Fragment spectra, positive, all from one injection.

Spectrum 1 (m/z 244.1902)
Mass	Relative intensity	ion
57.0701	7	C4H9+
81.0697	9	C6H9+
83.0853	7	C6H11+
93.0697	3
95.0853	6	C7H11+
97.1011	5	C7H13+
107.0852	6	C8H11+
109.1011	3
121.1009	7
155.0853	3
157.1009	3
163.1477	13	C12H19+ (loss of CH7NO3)
171.1163	9
173.1322	4	C13H17+ (loss of H9NO3)
180.1742	24	C12H22N+ (loss of CH2O2 + H2O)
181.1584	5	C12H21O+ (loss of CH5NO2)
183.1165	9
197.1322	7
198.1848	5	C12H24NO+ (loss of CH2O2)
201.1271	3
202.0929	4
208.1688	4
211.0976	5
215.1425	3
220.1031	3
225.1269	5
226.1796	100	C13H24NO2+ (loss of H2O)
227.1829	7
Interpretation: Likely formula C13H25NO3 ([M+H]+, ion C13H26NO3+). Class: Fatty Acyls. Observed at 4.6 min.
Possible structures for C13H25NO3 [M+H]+ (probability): 13-amino-13-oxotridecanoic acid, NC(=O)CCCCCCCCCCCC(=O)O (in silico) 21%; not listed 79%

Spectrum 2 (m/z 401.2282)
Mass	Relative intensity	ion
81.0697	3	C6H9+
86.0964	2
93.0697	2
95.0853	2
105.0696	2
107.0853	2	C8H11+
109.1011	2
119.0853	2
121.1009	2
132.0804	2
133.1006	2
151.0386	5	C8H7O3+
156.1016	5
168.1016	4
177.0517	12	C8H10NaO3+
179.0311	2
229.1559	9	C14H22NaO+
235.0596	16
237.0790	2
245.1507	3	C14H22NaO2+
247.1662	57	C14H24NaO2+
248.1699	4
259.1441	2
261.1456	7	C14H22NaO3+
269.0912	5
369.2028	4	C21H30NaO4+ (loss of CH4O)
383.1822	2
401.2295	100	C22H34NaO5+ precursor
Interpretation: Likely formula C22H34O5 ([M+Na]+, ion C22H34NaO5+). Observed at 4.6 min.

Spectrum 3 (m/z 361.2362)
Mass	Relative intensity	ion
81.0697	74	C6H9+
95.0489	85	C6H7O+
95.0853	41	C7H11+
99.0802	43	C6H11O+
107.0853	53	C8H11+
109.1010	82	C8H13+
119.0852	40	C9H11+
123.0437	100	C7H7O2+
127.1114	24	C8H15O+
133.1009	31	C10H13+
145.1009	45	C11H13+
147.1165	34	C11H15+
155.0699	49	C8H11O3+
157.1008	25	C12H13+
159.1164	28	C12H15+
185.1320	25	C14H17+
187.1477	60	C14H19+
201.1633	27	C15H21+
203.1426	33	C14H19O+
207.1739	53	C14H23O+
213.1269	29	C15H17O+
231.1374	39	C15H19O2+
235.1318	42	C14H19O3+
263.1634	65	C16H23O3+ (loss of C6H10O)
311.1995	30	C21H27O2+ (loss of CH6O2)
325.1786	24
343.1890	44
361.2378	40	C22H33O4+ precursor
Interpretation: Composition C22H33O4+; not identified further. Observed at 4.6 min.

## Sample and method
Organism or sample type: Alternaria
MS platform: Q Exactive
This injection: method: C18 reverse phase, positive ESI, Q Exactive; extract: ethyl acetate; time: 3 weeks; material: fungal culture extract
Data set: Chemical and Genetic Fungal Diversity
Keywords: LCMS, ALTERNARIA
MassIVE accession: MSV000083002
